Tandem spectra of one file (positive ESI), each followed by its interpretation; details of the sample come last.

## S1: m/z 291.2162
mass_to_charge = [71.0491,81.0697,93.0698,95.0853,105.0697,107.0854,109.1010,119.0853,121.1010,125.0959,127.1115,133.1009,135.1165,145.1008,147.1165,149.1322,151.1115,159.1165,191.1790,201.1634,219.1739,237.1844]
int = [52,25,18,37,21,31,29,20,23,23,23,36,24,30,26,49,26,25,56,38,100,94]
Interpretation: C15H31O5+; most likely C15H30O5 as [M+H]+. No structure assigned. (p = 0.99). RT 202 s.
Assigned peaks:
- m/z 237.1844 C15H25O2+
- m/z 219.1739 C15H23O+
- m/z 201.1634 C15H21+
- m/z 191.1790 C14H23+
- m/z 159.1165 C12H15+
- m/z 151.1115 C10H15O+
- m/z 149.1322 C11H17+
- m/z 147.1165 C11H15+
- m/z 145.1008 C11H13+
- m/z 135.1165 C10H15+
- m/z 133.1009 C10H13+
- m/z 127.1115 C8H15O+
- m/z 125.0959 C8H13O+
- m/z 119.0853 C9H11+
- m/z 109.1010 C8H13+
- m/z 107.0854 C8H11+
- m/z 105.0697 C8H9+
- m/z 95.0853 C7H11+
- m/z 93.0698 C7H9+
- m/z 81.0697 C6H9+
- m/z 71.0491 C4H7O+

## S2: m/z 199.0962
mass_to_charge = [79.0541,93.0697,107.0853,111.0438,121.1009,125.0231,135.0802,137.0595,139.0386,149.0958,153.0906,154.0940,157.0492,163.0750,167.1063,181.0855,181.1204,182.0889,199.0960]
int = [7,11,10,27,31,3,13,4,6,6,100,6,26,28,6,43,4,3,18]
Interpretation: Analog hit: Sebacic acid | O=C(O)CCCCCCCCC(=O)O | [M+H-H2O]+ | delta +13.9793 | +O -H2. That gives C10H15O4+. The link is tentative. RT 202 s.
Assigned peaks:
- m/z 199.0960 C10H15O4+ (precursor)
- m/z 181.0855 C10H13O3+
- m/z 163.0750 C10H11O2+
- m/z 153.0906 C9H13O2+
- m/z 135.0802 C9H11O+
- m/z 111.0438 C6H7O2+
- m/z 107.0853 C8H11+
- m/z 93.0697 C7H9+
- m/z 79.0541 C6H7+

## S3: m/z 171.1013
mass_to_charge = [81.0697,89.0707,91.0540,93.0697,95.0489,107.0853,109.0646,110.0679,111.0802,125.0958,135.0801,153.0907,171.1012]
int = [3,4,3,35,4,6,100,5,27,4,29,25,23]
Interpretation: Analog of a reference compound (CC=CC(CC(=O)O)CC(=O)O); mass difference -1.9793, +CH2 -O. So [M+H]+ of C9H14O3. Treat the relationship as a lead only. RT 202 s.
Assigned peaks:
- m/z 171.1012 C9H15O3+ (precursor)
- m/z 153.0907 C9H13O2+
- m/z 135.0801 C9H11O+
- m/z 125.0958 C8H13O+
- m/z 111.0802 C7H11O+
- m/z 109.0646 C7H9O+
- m/z 107.0853 C8H11+
- m/z 95.0489 C6H7O+
- m/z 93.0697 C7H9+
- m/z 91.0540 C7H7+
- m/z 81.0697 C6H9+

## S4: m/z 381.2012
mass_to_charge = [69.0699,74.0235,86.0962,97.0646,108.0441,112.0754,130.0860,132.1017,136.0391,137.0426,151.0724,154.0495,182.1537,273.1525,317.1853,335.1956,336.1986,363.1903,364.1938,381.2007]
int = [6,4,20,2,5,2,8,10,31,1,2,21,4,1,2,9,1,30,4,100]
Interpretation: Best formula C19H28N2O6 as [M+H]+; not identified further. RT 203 s.
Assigned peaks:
- m/z 381.2007 C19H29N2O6+ (precursor)
- m/z 363.1903 C19H27N2O5+
- m/z 335.1956 C18H27N2O4+
- m/z 317.1853 C18H25N2O3+
- m/z 182.1537 C11H20NO+
- m/z 154.0495 C7H8NO3+
- m/z 136.0391 C7H6NO2+
- m/z 132.1017 C6H14NO2+
- m/z 130.0860 C6H12NO2+
- m/z 112.0754 C6H10NO+
- m/z 108.0441 C6H6NO+
- m/z 97.0646 C6H9O+
- m/z 86.0962 C5H12N+
- m/z 74.0235 C2H4NO2+
- m/z 69.0699 C5H9+

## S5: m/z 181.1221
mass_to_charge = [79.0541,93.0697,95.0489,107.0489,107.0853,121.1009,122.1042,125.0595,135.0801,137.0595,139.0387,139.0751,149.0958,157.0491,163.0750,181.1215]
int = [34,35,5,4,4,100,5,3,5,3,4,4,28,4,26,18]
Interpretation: The ion is C11H17O2+. (p = 1.00). RT 203 s.
Assigned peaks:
- m/z 181.1215 C11H17O2+ (precursor)
- m/z 149.0958 C10H13O+
- m/z 139.0751 C8H11O2+
- m/z 135.0801 C9H11O+
- m/z 107.0853 C8H11+
- m/z 95.0489 C6H7O+
- m/z 93.0697 C7H9+
- m/z 79.0541 C6H7+

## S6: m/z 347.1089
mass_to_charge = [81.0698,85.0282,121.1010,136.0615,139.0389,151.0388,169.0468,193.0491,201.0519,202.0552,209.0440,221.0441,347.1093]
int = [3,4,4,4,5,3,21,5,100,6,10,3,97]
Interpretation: C16H20NaO7+; most likely C16H20O7 as [M+Na]+. No structure assigned. (p = 0.94). RT 204 s.
Assigned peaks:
- m/z 347.1093 C16H20NaO7+ (precursor)
- m/z 209.0440 C10H9O5+
- m/z 201.0519 C10H10NaO3+
- m/z 193.0491 C10H9O4+
- m/z 169.0468 C6H10NaO4+
- m/z 139.0389 C7H7O3+

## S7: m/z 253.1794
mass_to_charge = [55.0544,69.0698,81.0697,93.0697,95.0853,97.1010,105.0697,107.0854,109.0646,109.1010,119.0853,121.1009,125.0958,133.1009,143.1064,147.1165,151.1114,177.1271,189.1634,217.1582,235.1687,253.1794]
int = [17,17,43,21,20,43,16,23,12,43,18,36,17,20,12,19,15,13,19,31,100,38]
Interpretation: The ion is C15H25O3+. (p = 1.00). RT 204 s.
Assigned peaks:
- m/z 253.1794 C15H25O3+ (precursor)
- m/z 235.1687 C15H23O2+
- m/z 217.1582 C15H21O+
- m/z 189.1634 C14H21+
- m/z 177.1271 C12H17O+
- m/z 151.1114 C10H15O+
- m/z 147.1165 C11H15+
- m/z 143.1064 C8H15O2+
- m/z 133.1009 C10H13+
- m/z 125.0958 C8H13O+
- m/z 119.0853 C9H11+
- m/z 109.1010 C8H13+
- m/z 109.0646 C7H9O+
- m/z 107.0854 C8H11+
- m/z 105.0697 C8H9+
- m/z 97.1010 C7H13+
- m/z 95.0853 C7H11+
- m/z 93.0697 C7H9+
- m/z 81.0697 C6H9+
- m/z 69.0698 C5H9+
- m/z 55.0544 C4H7+

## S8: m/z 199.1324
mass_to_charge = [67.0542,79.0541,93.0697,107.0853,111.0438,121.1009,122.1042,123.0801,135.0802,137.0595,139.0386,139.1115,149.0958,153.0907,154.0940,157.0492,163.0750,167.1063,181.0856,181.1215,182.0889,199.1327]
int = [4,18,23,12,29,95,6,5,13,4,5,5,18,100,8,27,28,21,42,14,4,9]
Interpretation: C11H19O3+; most likely C11H18O3 as [M+H]+. No structure assigned. (p = 0.94). RT 204 s.
Assigned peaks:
- m/z 199.1327 C11H19O3+ (precursor)
- m/z 181.1215 C11H17O2+
- m/z 167.1063 C10H15O2+
- m/z 153.0907 C9H13O2+
- m/z 149.0958 C10H13O+
- m/z 139.1115 C9H15O+
- m/z 137.0595 C8H9O2+
- m/z 135.0802 C9H11O+
- m/z 123.0801 C8H11O+
- m/z 111.0438 C6H7O2+
- m/z 107.0853 C8H11+
- m/z 93.0697 C7H9+
- m/z 79.0541 C6H7+

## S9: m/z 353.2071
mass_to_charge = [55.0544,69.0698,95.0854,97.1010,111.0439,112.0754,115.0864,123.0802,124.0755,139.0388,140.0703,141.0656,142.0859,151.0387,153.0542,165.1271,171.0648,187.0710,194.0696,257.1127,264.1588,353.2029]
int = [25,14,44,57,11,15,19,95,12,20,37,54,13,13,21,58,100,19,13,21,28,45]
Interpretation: The ion is C18H29N2O5+. (p = 0.93). RT 205 s.
Assigned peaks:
- m/z 353.2029 C18H29N2O5+ (precursor)
- m/z 264.1588 C15H22NO3+
- m/z 257.1127 C11H17N2O5+
- m/z 187.0710 C7H11N2O4+
- m/z 171.0648 C8H11O4+
- m/z 165.1271 C11H17O+
- m/z 153.0542 C8H9O3+
- m/z 151.0387 C8H7O3+
- m/z 142.0859 C7H12NO2+
- m/z 141.0656 C6H9N2O2+
- m/z 140.0703 C7H10NO2+
- m/z 139.0388 C7H7O3+
- m/z 124.0755 C7H10NO+
- m/z 123.0802 C8H11O+
- m/z 115.0864 C5H11N2O+
- m/z 112.0754 C6H10NO+
- m/z 111.0439 C6H7O2+
- m/z 97.1010 C7H13+
- m/z 95.0854 C7H11+
- m/z 69.0698 C5H9+
- m/z 55.0544 C4H7+

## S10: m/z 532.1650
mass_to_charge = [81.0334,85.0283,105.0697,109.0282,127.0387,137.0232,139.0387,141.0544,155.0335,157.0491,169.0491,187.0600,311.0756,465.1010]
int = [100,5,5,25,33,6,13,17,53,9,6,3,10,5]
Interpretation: C22H30NO14+; most likely C22H26O14 as [M+NH4]+. No structure assigned. (p = 0.83). RT 206 s.
Assigned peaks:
- m/z 465.1010 C21H21O12+
- m/z 311.0756 C14H15O8+
- m/z 169.0491 C8H9O4+
- m/z 157.0491 C7H9O4+
- m/z 155.0335 C7H7O4+
- m/z 141.0544 C7H9O3+
- m/z 139.0387 C7H7O3+
- m/z 137.0232 C7H5O3+
- m/z 127.0387 C6H7O3+
- m/z 109.0282 C6H5O2+
- m/z 105.0697 C8H9+
- m/z 85.0283 C4H5O2+
- m/z 81.0334 C5H5O+

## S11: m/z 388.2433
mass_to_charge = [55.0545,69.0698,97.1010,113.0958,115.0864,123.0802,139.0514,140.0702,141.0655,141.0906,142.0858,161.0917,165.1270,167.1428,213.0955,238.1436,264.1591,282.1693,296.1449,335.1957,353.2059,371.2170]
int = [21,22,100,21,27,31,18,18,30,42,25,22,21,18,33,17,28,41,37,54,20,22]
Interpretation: C18H34N3O6+; most likely C18H30N2O6 as [M+NH4]+. No structure assigned. (p = 0.78). RT 207 s.
Assigned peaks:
- m/z 371.2170 C18H31N2O6+
- m/z 353.2059 C18H29N2O5+
- m/z 335.1957 C18H27N2O4+
- m/z 282.1693 C15H24NO4+
- m/z 264.1591 C15H22NO3+
- m/z 238.1436 C13H20NO3+
- m/z 167.1428 C11H19O+
- m/z 165.1270 C11H17O+
- m/z 161.0917 C6H13N2O3+
- m/z 142.0858 C7H12NO2+
- m/z 141.0906 C8H13O2+
- m/z 141.0655 C6H9N2O2+
- m/z 140.0702 C7H10NO2+
- m/z 123.0802 C8H11O+
- m/z 115.0864 C5H11N2O+
- m/z 113.0958 C7H13O+
- m/z 97.1010 C7H13+
- m/z 69.0698 C5H9+
- m/z 55.0545 C4H7+

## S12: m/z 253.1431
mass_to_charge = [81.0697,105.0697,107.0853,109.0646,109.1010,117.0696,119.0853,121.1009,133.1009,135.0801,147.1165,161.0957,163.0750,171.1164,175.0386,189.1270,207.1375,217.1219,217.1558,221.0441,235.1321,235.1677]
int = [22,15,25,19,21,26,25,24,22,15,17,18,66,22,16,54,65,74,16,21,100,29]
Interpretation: C14H21O4+; most likely C14H20O4 as [M+H]+. No structure assigned. (p = 0.95). RT 208 s.
Assigned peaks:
- m/z 235.1321 C14H19O3+
- m/z 217.1219 C14H17O2+
- m/z 207.1375 C13H19O2+
- m/z 189.1270 C13H17O+
- m/z 171.1164 C13H15+
- m/z 163.0750 C10H11O2+
- m/z 161.0957 C11H13O+
- m/z 147.1165 C11H15+
- m/z 135.0801 C9H11O+
- m/z 133.1009 C10H13+
- m/z 119.0853 C9H11+
- m/z 117.0696 C9H9+
- m/z 109.1010 C8H13+
- m/z 109.0646 C7H9O+
- m/z 107.0853 C8H11+
- m/z 105.0697 C8H9+
- m/z 81.0697 C6H9+

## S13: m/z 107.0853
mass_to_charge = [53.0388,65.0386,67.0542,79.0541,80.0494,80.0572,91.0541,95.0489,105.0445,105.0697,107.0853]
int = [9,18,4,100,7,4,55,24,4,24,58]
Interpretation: The ion is C8H11+. (p = 1.00) May be an in-source fragment of S12. RT 208 s.
Assigned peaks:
- m/z 107.0853 C8H11+ (precursor)
- m/z 91.0541 C7H7+
- m/z 79.0541 C6H7+
- m/z 65.0386 C5H5+
- m/z 53.0388 C4H5+

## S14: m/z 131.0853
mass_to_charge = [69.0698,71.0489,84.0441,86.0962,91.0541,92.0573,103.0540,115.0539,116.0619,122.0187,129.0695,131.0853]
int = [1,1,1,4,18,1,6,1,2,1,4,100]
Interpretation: Precursor ion composition C10H11+; no structure assigned. RT 210 s.
Assigned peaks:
- m/z 131.0853 C10H11+ (precursor)
- m/z 116.0619 C9H8+•
- m/z 103.0540 C8H7+
- m/z 91.0541 C7H7+

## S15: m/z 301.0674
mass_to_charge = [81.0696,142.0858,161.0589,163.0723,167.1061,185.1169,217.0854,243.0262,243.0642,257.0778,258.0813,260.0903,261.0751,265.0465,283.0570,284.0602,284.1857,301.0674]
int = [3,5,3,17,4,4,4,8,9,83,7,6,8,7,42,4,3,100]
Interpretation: C14H14NaO6+; most likely C14H14O6 as [M+Na]+. No structure assigned. (p = 0.93). RT 211 s.
Assigned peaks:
- m/z 301.0674 C14H14NaO6+ (precursor)
- m/z 283.0570 C14H12NaO5+
- m/z 261.0751 C14H13O5+
- m/z 257.0778 C13H14NaO4+
- m/z 243.0642 C14H11O4+
- m/z 243.0262 C11H8NaO5+
- m/z 217.0854 C13H13O3+
Candidates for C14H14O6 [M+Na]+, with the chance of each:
- 0.11 Alternarienonic acid, COc1cc(O)c(C(=O)O)c(C2=C(C)CC(O)C2=O)c1
- 0.03 COc1cc(O)c2c(c1)C(C(=O)O)=C(C)CC(O)C2=O
- 0.86 something else

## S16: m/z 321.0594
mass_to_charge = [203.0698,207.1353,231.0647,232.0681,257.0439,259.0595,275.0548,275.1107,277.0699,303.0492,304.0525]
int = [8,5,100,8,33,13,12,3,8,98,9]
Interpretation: C15H13O8+; most likely C15H12O8 as [M+H]+. No structure assigned. Likely class: Benzene and substituted derivatives. (p = 0.99). RT 212 s.
Assigned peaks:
- m/z 303.0492 C15H11O7+
- m/z 277.0699 C14H13O6+
- m/z 275.0548 C14H11O6+
- m/z 259.0595 C14H11O5+
- m/z 257.0439 C14H9O5+
- m/z 231.0647 C13H11O4+
- m/z 203.0698 C12H11O3+
Candidates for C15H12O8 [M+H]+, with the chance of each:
- 0.30 alternarian acid, COc1cc(O)c(C(=O)O)c(-c2c(C)cc(C(=O)O)oc2=O)c1
- 0.07 Alternatain B, COc1cc(O)c(C(=O)O)c(-c2cc(=O)oc(C(=O)O)c2C)c1
- 0.04 COc1cc(O)c(C(=O)O)c(-c2c(C)cc(=O)oc2C(=O)O)c1
- 0.04 COc1cc(O)cc(-c2c(C)cc(C(=O)O)oc2=O)c1C(=O)O
- 0.03 COc1cc(O)c2c(=O)oc(C(=O)O)c(C(C)=CC(=O)O)c2c1
- 0.52 something else

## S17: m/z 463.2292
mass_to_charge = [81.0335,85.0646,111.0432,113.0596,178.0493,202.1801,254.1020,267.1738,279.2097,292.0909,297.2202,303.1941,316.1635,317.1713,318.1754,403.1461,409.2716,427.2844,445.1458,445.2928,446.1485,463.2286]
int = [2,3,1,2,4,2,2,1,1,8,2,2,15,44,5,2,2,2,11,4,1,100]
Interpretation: C23H36NaO8+; most likely C23H36O8 as [M+Na]+. No structure assigned. (p = 0.92). RT 213 s.
Assigned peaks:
- m/z 463.2286 C23H36NaO8+ (precursor)
- m/z 317.1713 C17H26NaO4+
- m/z 316.1635 C17H25NaO4+•
- m/z 297.2202 C21H29O+
- m/z 292.0909 C13H17NaO6+•
- m/z 113.0596 C6H9O2+
- m/z 85.0646 C5H9O+

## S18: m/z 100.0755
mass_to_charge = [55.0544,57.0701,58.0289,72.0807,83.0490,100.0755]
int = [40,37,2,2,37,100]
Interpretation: The ion is C5H10NO+. (p = 1.00). RT 213 s.
Assigned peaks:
- m/z 100.0755 C5H10NO+ (precursor)
- m/z 83.0490 C5H7O+
- m/z 72.0807 C4H10N+
- m/z 57.0701 C4H9+
- m/z 55.0544 C4H7+

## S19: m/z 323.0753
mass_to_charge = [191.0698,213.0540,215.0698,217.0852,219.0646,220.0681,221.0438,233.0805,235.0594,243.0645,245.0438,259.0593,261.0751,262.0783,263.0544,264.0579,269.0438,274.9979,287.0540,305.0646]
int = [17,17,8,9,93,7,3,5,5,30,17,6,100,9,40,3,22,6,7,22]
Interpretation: C15H15O8+; most likely C15H14O8 as [M+H]+. No structure assigned. (p = 0.99). RT 214 s.
Assigned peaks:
- m/z 305.0646 C15H13O7+
- m/z 287.0540 C15H11O6+
- m/z 269.0438 C15H9O5+
- m/z 263.0544 C13H11O6+
- m/z 261.0751 C14H13O5+
- m/z 259.0593 C14H11O5+
- m/z 245.0438 C13H9O5+
- m/z 243.0645 C14H11O4+
- m/z 235.0594 C12H11O5+
- m/z 233.0805 C13H13O4+
- m/z 219.0646 C12H11O4+
- m/z 217.0852 C13H13O3+
- m/z 215.0698 C13H11O3+
- m/z 213.0540 C13H9O3+
- m/z 191.0698 C11H11O3+
Candidates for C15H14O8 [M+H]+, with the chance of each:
- 0.32 COc1cc(O)c(C(=O)O)c(C2=CC(=O)OC2(C)CC(=O)O)c1
- 0.08 COc1cc(O)c2c(c1)C1(CC(=O)O)OC(=O)CC1(C)OC2=O
- 0.06 COc1cc(O)c2c(c1)C(=CC(=O)O)C(C)(CC(=O)O)OC2=O
- 0.54 something else

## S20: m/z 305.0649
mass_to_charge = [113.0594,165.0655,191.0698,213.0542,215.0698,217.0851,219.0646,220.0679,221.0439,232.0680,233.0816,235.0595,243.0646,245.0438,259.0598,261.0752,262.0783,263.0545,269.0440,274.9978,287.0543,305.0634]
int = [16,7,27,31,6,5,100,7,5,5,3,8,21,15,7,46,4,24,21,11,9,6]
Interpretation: The ion is C15H13O7+. (p = 1.00). RT 214 s.
Assigned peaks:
- m/z 305.0634 C15H13O7+ (precursor)
- m/z 287.0543 C15H11O6+
- m/z 269.0440 C15H9O5+
- m/z 263.0545 C13H11O6+
- m/z 261.0752 C14H13O5+
- m/z 259.0598 C14H11O5+
- m/z 245.0438 C13H9O5+
- m/z 243.0646 C14H11O4+
- m/z 235.0595 C12H11O5+
- m/z 221.0439 C11H9O5+
- m/z 219.0646 C12H11O4+
- m/z 217.0851 C13H13O3+
- m/z 215.0698 C13H11O3+
- m/z 213.0542 C13H9O3+
- m/z 191.0698 C11H11O3+

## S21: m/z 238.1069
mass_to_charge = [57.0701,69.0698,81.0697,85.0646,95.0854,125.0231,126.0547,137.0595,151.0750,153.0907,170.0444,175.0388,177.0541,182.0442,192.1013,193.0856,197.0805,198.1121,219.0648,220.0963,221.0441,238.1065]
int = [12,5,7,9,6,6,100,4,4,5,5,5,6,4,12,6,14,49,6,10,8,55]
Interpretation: C12H16NO4+; most likely C12H15NO4 as [M+H]+. No structure assigned. (p = 0.84). RT 215 s.
Assigned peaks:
- m/z 238.1065 C12H16NO4+ (precursor)
- m/z 220.0963 C12H14NO3+
- m/z 197.0805 C10H13O4+
- m/z 193.0856 C11H13O3+
- m/z 192.1013 C11H14NO2+
- m/z 182.0442 C8H8NO4+
- m/z 177.0541 C10H9O3+
- m/z 175.0388 C10H7O3+
- m/z 170.0444 C7H8NO4+
- m/z 153.0907 C9H13O2+
- m/z 151.0750 C9H11O2+
- m/z 137.0595 C8H9O2+
- m/z 126.0547 C6H8NO2+
- m/z 125.0231 C6H5O3+
- m/z 95.0854 C7H11+
- m/z 85.0646 C5H9O+
- m/z 81.0697 C6H9+
- m/z 69.0698 C5H9+
- m/z 57.0701 C4H9+
Candidates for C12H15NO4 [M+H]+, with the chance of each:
- 0.23 CC1=CC(=O)C2(OC2C(=O)CC(C)C)C(=O)N1
- 0.14 Fruit rot toxin A, CCC(C)C(=O)C1OC12C(=O)C=C(C)N=C2O
- 0.08 Isoflavipucine, Cc1cc2c(c(O)n1)OC(C(=O)CC(C)C)O2
- 0.55 something else

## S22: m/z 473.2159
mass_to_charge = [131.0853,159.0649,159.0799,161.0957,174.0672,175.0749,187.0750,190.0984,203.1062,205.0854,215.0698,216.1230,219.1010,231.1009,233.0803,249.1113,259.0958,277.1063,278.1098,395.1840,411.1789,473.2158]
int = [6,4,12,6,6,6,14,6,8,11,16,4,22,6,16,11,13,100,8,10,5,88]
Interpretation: The ion is C26H33O8+. (p = 0.98). RT 215 s.
Assigned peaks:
- m/z 473.2158 C26H33O8+ (precursor)
- m/z 411.1789 C24H27O6+
- m/z 395.1840 C24H27O5+
- m/z 277.1063 C15H17O5+
- m/z 259.0958 C15H15O4+
- m/z 249.1113 C14H17O4+
- m/z 233.0803 C13H13O4+
- m/z 231.1009 C14H15O3+
- m/z 219.1010 C13H15O3+
- m/z 215.0698 C13H11O3+
- m/z 205.0854 C12H13O3+
- m/z 203.1062 C13H15O2+
- m/z 187.0750 C12H11O2+
- m/z 175.0749 C11H11O2+
- m/z 161.0957 C11H13O+
- m/z 159.0799 C11H11O+
- m/z 159.0649 C7H11O4+
- m/z 131.0853 C10H11+

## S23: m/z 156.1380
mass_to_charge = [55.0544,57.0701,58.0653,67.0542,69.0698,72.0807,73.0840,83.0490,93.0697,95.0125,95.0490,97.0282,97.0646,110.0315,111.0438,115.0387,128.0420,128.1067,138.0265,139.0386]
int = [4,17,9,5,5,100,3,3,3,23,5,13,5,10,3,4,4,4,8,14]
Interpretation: The ion is C9H18NO+. (p = 1.00). RT 215 s.
Assigned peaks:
- m/z 128.1067 C7H14NO+
- m/z 97.0646 C6H9O+
- m/z 72.0807 C4H10N+
- m/z 69.0698 C5H9+
- m/z 67.0542 C5H7+
- m/z 58.0653 C3H8N+
- m/z 57.0701 C4H9+
- m/z 55.0544 C4H7+
Candidates, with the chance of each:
- 0.22 Imagabalin, CCCC(C)CC(N)CC(=O)O as [M+H-H2O]+
- 0.09 5-amino-2,6-dimethylhept-2-en-4-one, CC(C)=CC(=O)C(N)C(C)C as [M+H]+
- 0.04 5-amino-2-methyloct-2-en-4-one, CCCC(N)C(=O)C=C(C)C as [M+H]+
- 0.65 something else

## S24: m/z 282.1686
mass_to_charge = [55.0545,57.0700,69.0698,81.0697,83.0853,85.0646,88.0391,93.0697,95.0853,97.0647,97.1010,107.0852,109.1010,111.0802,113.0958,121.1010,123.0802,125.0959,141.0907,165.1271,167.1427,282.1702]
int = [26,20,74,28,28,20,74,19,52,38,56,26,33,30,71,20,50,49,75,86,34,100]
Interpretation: The ion is C15H24NO4+. Likely class: Carboxylic acids and derivatives. (p = 0.99). RT 216 s.
Assigned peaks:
- m/z 282.1702 C15H24NO4+ (precursor)
- m/z 167.1427 C11H19O+
- m/z 165.1271 C11H17O+
- m/z 141.0907 C8H13O2+
- m/z 125.0959 C8H13O+
- m/z 123.0802 C8H11O+
- m/z 113.0958 C7H13O+
- m/z 111.0802 C7H11O+
- m/z 109.1010 C8H13+
- m/z 107.0852 C8H11+
- m/z 97.1010 C7H13+
- m/z 97.0647 C6H9O+
- m/z 95.0853 C7H11+
- m/z 93.0697 C7H9+
- m/z 88.0391 C3H6NO2+
- m/z 85.0646 C5H9O+
- m/z 83.0853 C6H11+
- m/z 81.0697 C6H9+
- m/z 69.0698 C5H9+
- m/z 57.0700 C4H9+
- m/z 55.0545 C4H7+

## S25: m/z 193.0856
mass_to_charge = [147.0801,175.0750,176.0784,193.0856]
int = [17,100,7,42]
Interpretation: The ion is C11H13O3+. (p = 1.00). RT 217 s.
Assigned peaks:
- m/z 193.0856 C11H13O3+ (precursor)
- m/z 175.0750 C11H11O2+
- m/z 147.0801 C10H11O+

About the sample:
Sample origin: Alternaria
Instrument: Q Exactive
Method: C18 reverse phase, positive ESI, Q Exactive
Material: fungal culture extract
Time: 3 weeks
Extract: ethyl acetate
Study: Chemical and Genetic Fungal Diversity
Tags: LCMS, ALTERNARIA
